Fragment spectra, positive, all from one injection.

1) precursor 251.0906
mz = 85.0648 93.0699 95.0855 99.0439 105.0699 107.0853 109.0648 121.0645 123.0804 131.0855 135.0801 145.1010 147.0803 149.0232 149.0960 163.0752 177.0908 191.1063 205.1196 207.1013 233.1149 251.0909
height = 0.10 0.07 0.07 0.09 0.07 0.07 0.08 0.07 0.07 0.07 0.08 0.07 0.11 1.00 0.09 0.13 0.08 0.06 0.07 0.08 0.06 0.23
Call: Main product ions: 163.0752 C10H11O2+, 149.0232 C8H5O3+, 147.0803 C10H11O+. Ion formula C13H15O5+; adduct and structure open. (p = 0.99). It comes off at 3.4 min.

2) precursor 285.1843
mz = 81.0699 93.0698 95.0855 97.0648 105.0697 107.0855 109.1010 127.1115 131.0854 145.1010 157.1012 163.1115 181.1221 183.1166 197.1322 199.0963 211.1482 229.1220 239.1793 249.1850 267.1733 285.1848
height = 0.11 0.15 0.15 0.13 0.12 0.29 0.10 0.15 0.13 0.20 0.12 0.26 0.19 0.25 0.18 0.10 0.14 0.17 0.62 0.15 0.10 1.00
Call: Fragments: 239.1793 C18H23+, 183.1166 C14H15+, 163.1115 C11H15O+, 107.0855 C8H11+. Ion formula C19H25O2+; adduct and structure open. (p = 1.00). It comes off at 3.3 min.

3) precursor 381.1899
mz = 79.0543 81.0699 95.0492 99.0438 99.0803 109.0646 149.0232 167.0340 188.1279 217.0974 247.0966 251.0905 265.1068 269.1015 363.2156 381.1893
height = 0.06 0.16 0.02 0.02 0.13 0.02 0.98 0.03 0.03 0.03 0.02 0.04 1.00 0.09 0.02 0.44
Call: Fragment formulas: 265.1068 C14H17O5+, 149.0232 C8H5O3+, 99.0803 C6H11O+, 81.0699 C6H9+. Ion formula probably C20H29O7+. (p = 0.58). It comes off at 3.6 min.

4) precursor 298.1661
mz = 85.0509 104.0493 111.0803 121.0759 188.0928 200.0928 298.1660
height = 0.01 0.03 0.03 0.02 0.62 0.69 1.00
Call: Main product ions: 200.0928 C10H10N5+, 188.0928 C9H10N5+. Formula C16H19N5O ([M+H]+), rings plus double bonds: 10. No structure assigned. It comes off at 3.6 min.

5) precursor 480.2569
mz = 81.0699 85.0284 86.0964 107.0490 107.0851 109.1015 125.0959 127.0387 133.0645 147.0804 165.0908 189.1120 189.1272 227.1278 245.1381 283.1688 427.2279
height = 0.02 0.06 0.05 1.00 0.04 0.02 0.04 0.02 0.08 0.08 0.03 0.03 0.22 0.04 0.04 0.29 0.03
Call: Ion formula C25H38NO8+; adduct and structure open. (p = 1.00). It comes off at 3.7 min.

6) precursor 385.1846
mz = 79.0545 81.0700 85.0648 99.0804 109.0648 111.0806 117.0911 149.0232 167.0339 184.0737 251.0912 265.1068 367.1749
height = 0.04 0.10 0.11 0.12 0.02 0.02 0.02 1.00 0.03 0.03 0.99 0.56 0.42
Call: Assigned ions: 367.1749 C19H27O7+, 265.1068 C14H17O5+, 251.0912 C13H15O5+, 149.0232 C8H5O3+. Ion C19H29O8+, likely [M+H]+ of C19H28O8; structure open. (p = 0.98). It comes off at 3.4 min.

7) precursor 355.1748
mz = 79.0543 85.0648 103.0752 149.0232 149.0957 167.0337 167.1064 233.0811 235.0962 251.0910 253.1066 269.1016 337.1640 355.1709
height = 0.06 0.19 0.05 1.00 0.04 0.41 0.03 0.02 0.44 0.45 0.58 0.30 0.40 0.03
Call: Assigned ions: 253.1066 C13H17O5+, 251.0910 C13H15O5+, 149.0232 C8H5O3+. Ion formula C18H27O7+; adduct and structure open. Likely class: Benzene and substituted derivatives. (p = 0.98). It comes off at 3.8 min.

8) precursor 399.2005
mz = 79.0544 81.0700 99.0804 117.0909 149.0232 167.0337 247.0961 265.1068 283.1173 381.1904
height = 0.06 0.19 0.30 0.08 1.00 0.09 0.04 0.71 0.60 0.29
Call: Fragment formulas: 265.1068 C14H17O5+, 149.0232 C8H5O3+. Ion C20H31O8+, likely [M+H]+ of C20H30O8; structure open. (p = 0.95). It comes off at 3.6 min.
Chance of each structure for C20H30O8 [M+H]+: bis[2,2-bis(hydroxymethyl)butyl] benzene-1,4-dicarboxylate, CCC(CO)(CO)COC(=O)c1ccc(C(=O)OCC(CC)(CO)CO)cc1 18%; O=C(OCC(CCO)CCO)c1ccc(C(=O)OCC(CCO)CCO)cc1 6%; bis(2,6-dihydroxyhexyl) benzene-1,4-dicarboxylate, O=C(OCC(O)CCCCO)c1ccc(C(=O)OCC(O)CCCCO)cc1 6%; bis[2,2-bis(hydroxymethyl)butyl] benzene-1,3-dicarboxylate, CCC(CO)(CO)COC(=O)c1cccc(C(=O)OCC(CC)(CO)CO)c1 6%; not listed 64%

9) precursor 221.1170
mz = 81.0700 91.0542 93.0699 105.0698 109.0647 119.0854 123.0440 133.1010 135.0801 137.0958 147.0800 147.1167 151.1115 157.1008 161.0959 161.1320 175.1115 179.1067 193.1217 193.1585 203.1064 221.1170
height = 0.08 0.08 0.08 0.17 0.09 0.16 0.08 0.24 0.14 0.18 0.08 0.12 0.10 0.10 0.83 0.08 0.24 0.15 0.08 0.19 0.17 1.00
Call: Main product ions: 161.0959 C11H13O+, 133.1010 C10H13+. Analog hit: Eremofortin B | C=C(C)C1CC2(C)C(=CC1=O)C1OC1C(O)C2C | [M+H]+ | delta -28.0313 | -C2H4. Formula C13H16O3, [M+H]+. Treat the relationship as a lead only. It comes off at 3.6 min.

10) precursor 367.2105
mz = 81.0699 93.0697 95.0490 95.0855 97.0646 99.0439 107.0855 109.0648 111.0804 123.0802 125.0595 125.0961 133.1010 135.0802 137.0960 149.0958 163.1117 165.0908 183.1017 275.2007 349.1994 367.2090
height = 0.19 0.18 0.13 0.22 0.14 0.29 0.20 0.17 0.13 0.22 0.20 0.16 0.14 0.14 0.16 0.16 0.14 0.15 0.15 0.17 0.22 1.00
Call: Fragment formulas: 349.1994 C20H29O5+, 125.0595 C7H9O2+, 123.0802 C8H11O+, 107.0855 C8H11+, 99.0439 C5H7O2+, 95.0855 C7H11+. Ion formula C20H31O6+; adduct and structure open. (p = 0.97). It comes off at 3.9 min.

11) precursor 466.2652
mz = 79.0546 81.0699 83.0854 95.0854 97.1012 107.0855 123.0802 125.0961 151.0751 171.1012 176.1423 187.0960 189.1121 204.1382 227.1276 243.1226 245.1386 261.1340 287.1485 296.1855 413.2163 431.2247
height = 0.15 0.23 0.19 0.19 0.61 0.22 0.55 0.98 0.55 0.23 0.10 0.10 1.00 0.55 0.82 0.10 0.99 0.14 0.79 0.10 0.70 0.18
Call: Peaks explained: 245.1386 C12H21O5+, 227.1276 C12H19O4+, 189.1121 C9H17O4+. Ion formula C21H40NO10+; adduct and structure open. (p = 1.00). It comes off at 3.8 min.

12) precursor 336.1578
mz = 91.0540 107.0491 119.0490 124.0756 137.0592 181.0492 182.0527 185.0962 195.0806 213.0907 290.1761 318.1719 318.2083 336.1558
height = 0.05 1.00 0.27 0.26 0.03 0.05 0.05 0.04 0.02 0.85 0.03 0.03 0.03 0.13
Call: Fragment formulas: 213.0907 C14H13O2+, 124.0756 C7H10NO+, 119.0490 C8H7O+, 107.0491 C7H7O+, 91.0540 C7H7+. Ion C21H22NO3+, likely [M+H]+ of C21H21NO3; structure open. (p = 0.97). It comes off at 3.4 min.

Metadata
Species named by the depositors: Homo sapiens
Acquired on: Q Exactive
Extract: ethanol
Material: surface swab
Setting: house
Project: Homechem LCMS data
Accession: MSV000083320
